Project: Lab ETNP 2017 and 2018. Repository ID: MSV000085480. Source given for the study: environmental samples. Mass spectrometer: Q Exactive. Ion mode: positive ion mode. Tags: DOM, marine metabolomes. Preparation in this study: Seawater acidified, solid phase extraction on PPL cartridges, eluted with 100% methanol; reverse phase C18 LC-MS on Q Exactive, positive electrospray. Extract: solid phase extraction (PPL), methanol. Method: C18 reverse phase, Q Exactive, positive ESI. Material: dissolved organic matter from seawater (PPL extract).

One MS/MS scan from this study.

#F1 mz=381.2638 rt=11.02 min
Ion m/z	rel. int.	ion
81.0700	0.655	C6H9+
95.0857	0.519	C7H11+
105.0698	1.000	C8H9+
107.0855	0.412	C8H11+
109.1010	0.411	C8H13+
135.0804	0.470	C9H11O+
155.0857	0.396	C12H11+
191.1067	0.397	C12H15O2+
317.2111	0.538	C20H29O3+ (C2H8O2 lost)
349.2370	0.484	C21H33O4+ (CH4O lost)

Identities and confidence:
F1 (381.2638): The ion is C22H37O5+.
